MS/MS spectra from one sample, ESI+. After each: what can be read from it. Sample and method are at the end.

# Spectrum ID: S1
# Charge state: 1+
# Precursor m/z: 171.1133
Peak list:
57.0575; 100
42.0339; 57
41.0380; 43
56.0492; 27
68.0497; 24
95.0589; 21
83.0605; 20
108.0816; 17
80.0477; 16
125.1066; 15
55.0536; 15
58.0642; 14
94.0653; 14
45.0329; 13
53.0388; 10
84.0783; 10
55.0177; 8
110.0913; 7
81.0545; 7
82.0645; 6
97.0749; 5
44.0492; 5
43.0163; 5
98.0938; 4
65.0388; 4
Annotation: Likely formula C8H14N2O2 ([M+H]+, ion C8H15N2O2+). Observed at 1224 s.
Annotated peaks: 125.1066 C7H13N2+ loss of CH2O2; 108.0816 C7H10N+ loss of CH5NO2; 97.0749 C5H9N2+ loss of C3H6O2; 94.0653 C6H8N+ loss of C2H7NO2; 83.0605 C4H7N2+ loss of C4H8O2; 82.0645 C5H8N+ loss of C3H7NO2; 68.0497 C4H6N+; 65.0388 C5H5+; 58.0642 C3H8N+; 56.0492 C3H6N+; 55.0536 C4H7+; 55.0177 C3H3O+; 53.0388 C4H5+; 45.0329 C2H5O+; 44.0492 C2H6N+; 42.0339 C2H4N+; 41.0380 C3H5+

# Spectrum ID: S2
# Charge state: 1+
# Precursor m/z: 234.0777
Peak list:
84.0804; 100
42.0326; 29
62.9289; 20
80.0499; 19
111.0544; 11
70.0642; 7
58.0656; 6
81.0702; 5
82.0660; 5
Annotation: Ion formula C7H17NNaO4S+; adduct and structure open. Another ion of the same compound would help confirm this. Observed at 1229 s.
Annotated peaks: 84.0804 C5H10N+; 81.0702 C6H9+; 80.0499 C5H6N+; 70.0642 C4H8N+; 58.0656 C3H8N+

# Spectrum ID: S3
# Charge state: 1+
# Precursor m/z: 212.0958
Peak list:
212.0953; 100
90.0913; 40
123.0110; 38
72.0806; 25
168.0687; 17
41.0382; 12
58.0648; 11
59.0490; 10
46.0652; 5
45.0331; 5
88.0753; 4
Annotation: Ion formula C7H18NO4S+; adduct and structure open. Likely class: Organic sulfonic acids and derivatives. Observed at 1230 s.
Annotated peaks: 212.0953 C7H18NO4S+ precursor; 168.0687 C5H14NO3S+ loss of C2H4O; 123.0110 C3H7O3S+ loss of C4H11NO; 90.0913 C4H12NO+; 88.0753 C4H10NO+; 72.0806 C4H10N+; 59.0490 C3H7O+; 58.0648 C3H8N+; 46.0652 C2H8N+; 45.0331 C2H5O+; 41.0382 C3H5+

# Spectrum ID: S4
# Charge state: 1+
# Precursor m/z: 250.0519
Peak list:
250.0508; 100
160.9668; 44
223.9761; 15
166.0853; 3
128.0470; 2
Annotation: Ion formula C7H17KNO4S+; adduct and structure open. Another ion of the same compound would help confirm this. Observed at 1233 s.
Annotated peaks: 250.0508 C7H17KNO4S+ precursor; 160.9668 C3H6KO3S+ loss of C4H11NO; 128.0470 C4H11KNO+

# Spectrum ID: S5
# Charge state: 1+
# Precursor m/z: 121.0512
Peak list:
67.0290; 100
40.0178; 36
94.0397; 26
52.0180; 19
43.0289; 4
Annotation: [M+H]+ of Purine (C5H4N4); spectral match. c1ncc2nc[nH]c2n1 No standard was run, so an isomer is possible. Observed at 1247 s.
Annotated peaks: 94.0397 C4H4N3+ loss of HCN; 67.0290 C3H3N2+ loss of C2H2N2; 52.0180 C3H2N+ loss of C2H3N3; 40.0178 C2H2N+ loss of C3H3N3

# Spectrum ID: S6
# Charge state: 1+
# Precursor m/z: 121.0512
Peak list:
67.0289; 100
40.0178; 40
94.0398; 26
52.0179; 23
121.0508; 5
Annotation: [M+H]+, C5H4N4, c1ncc2nc[nH]c2n1, Purine [level 2] No standard was run, so an isomer is possible. Observed at 1251 s.
Annotated peaks: 121.0508 C5H5N4+ precursor; 94.0398 C4H4N3+ loss of HCN; 67.0289 C3H3N2+ loss of C2H2N2; 52.0179 C3H2N+ loss of C2H3N3; 40.0178 C2H2N+ loss of C3H3N3

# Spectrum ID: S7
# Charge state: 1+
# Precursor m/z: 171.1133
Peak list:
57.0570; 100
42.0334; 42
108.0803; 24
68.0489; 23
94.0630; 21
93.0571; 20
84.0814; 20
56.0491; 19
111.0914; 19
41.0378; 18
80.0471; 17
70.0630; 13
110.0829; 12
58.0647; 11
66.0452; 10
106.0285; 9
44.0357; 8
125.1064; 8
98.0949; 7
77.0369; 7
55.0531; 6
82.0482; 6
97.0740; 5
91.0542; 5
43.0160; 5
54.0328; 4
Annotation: Likely formula C8H14N2O2 ([M+H]+, ion C8H15N2O2+). Observed at 1254 s.
Annotated peaks: 125.1064 C7H13N2+ loss of CH2O2; 111.0914 C6H11N2+ loss of C2H4O2; 108.0803 C7H10N+ loss of CH5NO2; 93.0571 C6H7N+•; 91.0542 C7H7+ loss of CH8N2O2; 84.0814 C5H10N+ loss of C3H5NO2; 68.0489 C4H6N+; 58.0647 C3H8N+; 56.0491 C3H6N+; 54.0328 C3H4N+; 42.0334 C2H4N+; 41.0378 C3H5+

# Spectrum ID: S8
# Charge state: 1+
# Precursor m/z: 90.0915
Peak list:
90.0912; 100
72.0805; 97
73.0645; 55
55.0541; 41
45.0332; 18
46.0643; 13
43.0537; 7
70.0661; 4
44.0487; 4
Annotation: Ion formula C4H12NO+; adduct and structure open. Likely class: Organonitrogen compounds. May be an in-source fragment. Observed at 1255 s.
Annotated peaks: 90.0912 C4H12NO+ precursor; 73.0645 C4H9O+ loss of NH3; 72.0805 C4H10N+ loss of H2O; 55.0541 C4H7+ loss of H2O + NH3; 46.0643 C2H8N+ loss of C2H4O; 45.0332 C2H5O+ loss of C2H7N; 44.0487 C2H6N+ loss of C2H6O; 43.0537 C3H7+ loss of CH5NO

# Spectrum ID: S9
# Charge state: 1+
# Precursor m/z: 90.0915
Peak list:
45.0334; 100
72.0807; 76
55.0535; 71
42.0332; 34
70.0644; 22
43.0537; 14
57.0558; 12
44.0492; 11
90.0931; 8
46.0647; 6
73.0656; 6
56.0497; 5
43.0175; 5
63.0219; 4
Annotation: Ion formula C4H12NO+; adduct and structure open. May be an in-source fragment. Observed at 1255 s.
Annotated peaks: 73.0656 C4H9O+ loss of NH3; 72.0807 C4H10N+ loss of H2O; 56.0497 C3H6N+ loss of CH6O; 55.0535 C4H7+ loss of H2O + NH3; 46.0647 C2H8N+ loss of C2H4O; 45.0334 C2H5O+ loss of C2H7N; 44.0492 C2H6N+ loss of C2H6O; 43.0537 C3H7+ loss of CH5NO; 43.0175 C2H3O+ loss of C2H9N; 42.0332 C2H4N+ loss of C2H8O

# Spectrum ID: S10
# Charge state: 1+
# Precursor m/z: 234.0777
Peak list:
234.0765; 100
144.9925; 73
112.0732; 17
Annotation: Likely formula C7H17NO4S ([M+Na]+, ion C7H17NNaO4S+). Observed at 1261 s.
Structure candidates for C7H17NO4S [M+Na]+, most likely first: C[N+](C)(CCO)CCCS(=O)(=O)[O-]: 0.54; not listed: 0.46
Annotated peaks: 234.0765 C7H17NNaO4S+ precursor; 144.9925 C3H6NaO3S+ loss of C4H11NO; 112.0732 C4H11NNaO+

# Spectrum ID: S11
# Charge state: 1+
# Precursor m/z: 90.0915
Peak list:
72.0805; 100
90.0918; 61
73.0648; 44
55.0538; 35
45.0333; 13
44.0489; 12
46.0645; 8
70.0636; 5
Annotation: Likely formula C4H11NO ([M+H]+, ion C4H12NO+). Observed at 1265 s.
Structure candidates for C4H11NO [M+H]+, most likely first: Dimethylethanolamine, CN(C)CCO: 0.40; 4-Amino-1-butanol, NCCCCO: 0.09; 3-aminobutan-2-ol, CC(N)C(C)O: 0.04; not listed: 0.47
Annotated peaks: 90.0918 C4H12NO+ precursor; 73.0648 C4H9O+ loss of NH3; 72.0805 C4H10N+ loss of H2O; 55.0538 C4H7+ loss of H2O + NH3; 46.0645 C2H8N+ loss of C2H4O; 45.0333 C2H5O+ loss of C2H7N; 44.0489 C2H6N+ loss of C2H6O

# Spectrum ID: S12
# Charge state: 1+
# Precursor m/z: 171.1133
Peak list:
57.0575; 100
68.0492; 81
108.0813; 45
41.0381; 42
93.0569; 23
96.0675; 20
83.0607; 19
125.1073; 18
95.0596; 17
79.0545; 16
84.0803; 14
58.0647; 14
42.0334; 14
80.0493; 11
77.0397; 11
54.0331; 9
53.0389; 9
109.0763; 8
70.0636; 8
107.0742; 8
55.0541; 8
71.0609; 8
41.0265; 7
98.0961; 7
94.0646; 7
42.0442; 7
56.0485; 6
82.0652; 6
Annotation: Ion formula C8H15N2O2+; adduct and structure open. Observed at 1269 s.
Annotated peaks: 125.1073 C7H13N2+ loss of CH2O2; 109.0763 C6H9N2+ loss of C2H6O2; 108.0813 C7H10N+ loss of CH5NO2; 98.0961 C6H12N+ loss of C2H3NO2; 95.0596 C5H7N2+ loss of C3H8O2; 94.0646 C6H8N+ loss of C2H7NO2; 93.0569 C6H7N+•; 84.0803 C5H10N+ loss of C3H5NO2; 83.0607 C4H7N2+ loss of C4H8O2; 82.0652 C5H8N+ loss of C3H7NO2; 80.0493 C5H6N+ loss of C3H9NO2; 79.0545 C6H7+ loss of C2H8N2O2; 71.0609 C3H7N2+; 68.0492 C4H6N+; 58.0647 C3H8N+; 56.0485 C3H6N+; 55.0541 C4H7+; 54.0331 C3H4N+; 53.0389 C4H5+; 42.0334 C2H4N+; 41.0381 C3H5+

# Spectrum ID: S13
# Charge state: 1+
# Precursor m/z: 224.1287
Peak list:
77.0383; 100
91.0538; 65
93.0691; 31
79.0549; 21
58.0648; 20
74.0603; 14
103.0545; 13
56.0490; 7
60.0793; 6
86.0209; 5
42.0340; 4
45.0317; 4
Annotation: Ion formula C12H18NO3+; adduct and structure open. Observed at 1278 s.
Annotated peaks: 103.0545 C8H7+; 93.0691 C7H9+; 91.0538 C7H7+; 79.0549 C6H7+; 77.0383 C6H5+; 74.0603 C3H8NO+; 58.0648 C3H8N+; 56.0490 C3H6N+; 42.0340 C2H4N+

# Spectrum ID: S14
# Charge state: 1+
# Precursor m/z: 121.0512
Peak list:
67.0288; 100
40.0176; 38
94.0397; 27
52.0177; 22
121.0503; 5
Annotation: C5H4N4, seen as [M+H]+. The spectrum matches Purine, c1ncc2nc[nH]c2n1 (MSI level 2). Observed at 1281 s.
Annotated peaks: 121.0503 C5H5N4+ precursor; 94.0397 C4H4N3+ loss of HCN; 67.0288 C3H3N2+ loss of C2H2N2; 52.0177 C3H2N+ loss of C2H3N3; 40.0176 C2H2N+ loss of C3H3N3

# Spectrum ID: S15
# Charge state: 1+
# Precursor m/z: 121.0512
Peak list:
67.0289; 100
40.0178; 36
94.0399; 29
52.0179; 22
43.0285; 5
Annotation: Purine, C5H4N4, [M+H]+, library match (level 2). SMILES c1ncc2nc[nH]c2n1. Observed at 1284 s.
Annotated peaks: 94.0399 C4H4N3+ loss of HCN; 67.0289 C3H3N2+ loss of C2H2N2; 52.0179 C3H2N+ loss of C2H3N3; 40.0178 C2H2N+ loss of C3H3N3

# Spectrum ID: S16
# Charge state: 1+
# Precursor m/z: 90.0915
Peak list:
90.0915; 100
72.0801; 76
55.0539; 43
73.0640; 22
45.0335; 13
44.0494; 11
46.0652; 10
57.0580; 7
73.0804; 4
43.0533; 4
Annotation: Ion formula C4H12NO+; adduct and structure open. May be an in-source fragment. Observed at 1292 s.
Annotated peaks: 90.0915 C4H12NO+ precursor; 73.0640 C4H9O+ loss of NH3; 72.0801 C4H10N+ loss of H2O; 55.0539 C4H7+ loss of H2O + NH3; 46.0652 C2H8N+ loss of C2H4O; 45.0335 C2H5O+ loss of C2H7N; 44.0494 C2H6N+ loss of C2H6O; 43.0533 C3H7+ loss of CH5NO

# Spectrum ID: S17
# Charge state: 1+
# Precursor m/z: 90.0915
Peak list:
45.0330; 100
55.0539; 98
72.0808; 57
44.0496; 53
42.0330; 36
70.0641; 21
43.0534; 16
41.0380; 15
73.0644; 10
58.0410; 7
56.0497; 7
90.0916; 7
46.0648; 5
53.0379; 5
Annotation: Ion formula C4H12NO+; adduct and structure open. May be an in-source fragment. Observed at 1292 s.
Annotated peaks: 90.0916 C4H12NO+ precursor; 73.0644 C4H9O+ loss of NH3; 72.0808 C4H10N+ loss of H2O; 56.0497 C3H6N+ loss of CH6O; 55.0539 C4H7+ loss of H2O + NH3; 46.0648 C2H8N+ loss of C2H4O; 45.0330 C2H5O+ loss of C2H7N; 44.0496 C2H6N+ loss of C2H6O; 43.0534 C3H7+ loss of CH5NO; 42.0330 C2H4N+ loss of C2H8O; 41.0380 C3H5+ loss of CH7NO

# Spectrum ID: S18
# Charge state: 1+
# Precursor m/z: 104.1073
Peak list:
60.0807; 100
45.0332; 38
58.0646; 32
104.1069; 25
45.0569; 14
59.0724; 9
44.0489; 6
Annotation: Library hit: Choline; C5H14NO; [M]+; C[N+](C)(C)CCO. Observed at 1294 s.
Annotated peaks: 104.1069 C5H14NO+ precursor; 60.0807 C3H10N+ protonated trimethylamine; 58.0646 C3H8N+ dimethyliminium; 45.0332 C2H5O+ loss of C3H9N; 44.0489 C2H6N+ loss of C3H8O

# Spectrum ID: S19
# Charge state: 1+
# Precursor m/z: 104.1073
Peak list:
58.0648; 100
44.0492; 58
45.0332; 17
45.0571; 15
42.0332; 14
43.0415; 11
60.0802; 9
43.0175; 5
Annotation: Choline, C5H14NO, [M]+, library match (level 2). SMILES C[N+](C)(C)CCO Regioisomers cannot be ruled out by MS2. Observed at 1295 s.
Annotated peaks: 60.0802 C3H10N+ protonated trimethylamine; 58.0648 C3H8N+ dimethyliminium; 45.0332 C2H5O+ loss of C3H9N; 44.0492 C2H6N+ loss of C3H8O; 43.0175 C2H3O+ loss of C3H11N; 42.0332 C2H4N+ loss of C3H10O

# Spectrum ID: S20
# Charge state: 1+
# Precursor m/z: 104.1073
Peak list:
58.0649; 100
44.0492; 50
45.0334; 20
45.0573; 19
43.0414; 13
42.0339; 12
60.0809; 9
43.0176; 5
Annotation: Level 2: Choline | C5H14NO | [M]+ | C[N+](C)(C)CCO Regioisomers cannot be ruled out by MS2. Observed at 1298 s.
Annotated peaks: 60.0809 C3H10N+ protonated trimethylamine; 58.0649 C3H8N+ dimethyliminium; 45.0334 C2H5O+ loss of C3H9N; 44.0492 C2H6N+ loss of C3H8O; 43.0176 C2H3O+ loss of C3H11N; 42.0339 C2H4N+ loss of C3H10O

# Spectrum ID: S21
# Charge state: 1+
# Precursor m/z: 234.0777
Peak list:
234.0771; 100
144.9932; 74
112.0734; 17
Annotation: Likely formula C7H17NO4S ([M+Na]+, ion C7H17NNaO4S+). Observed at 1298 s.
Structure candidates for C7H17NO4S [M+Na]+, most likely first: C[N+](C)(CCO)CCCS(=O)(=O)[O-]: 0.46; not listed: 0.54
Annotated peaks: 234.0771 C7H17NNaO4S+ precursor; 144.9932 C3H6NaO3S+ loss of C4H11NO; 112.0734 C4H11NNaO+

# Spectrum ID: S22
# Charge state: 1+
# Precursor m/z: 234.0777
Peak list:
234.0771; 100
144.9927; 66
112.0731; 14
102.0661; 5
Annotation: Likely formula C7H17NO4S ([M+Na]+, ion C7H17NNaO4S+). Observed at 1302 s.
Structure candidates for C7H17NO4S [M+Na]+, most likely first: C[N+](C)(CCO)CCCS(=O)(=O)[O-]: 0.46; not listed: 0.54
Annotated peaks: 234.0771 C7H17NNaO4S+ precursor; 144.9927 C3H6NaO3S+ loss of C4H11NO; 112.0731 C4H11NNaO+

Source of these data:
Organism: Mus musculus
Mass spectrometer: Agilent 6545 series quadrupole
Run details: time: day 5; material: feces; strain: C57BL/6; mouse group: A
Title: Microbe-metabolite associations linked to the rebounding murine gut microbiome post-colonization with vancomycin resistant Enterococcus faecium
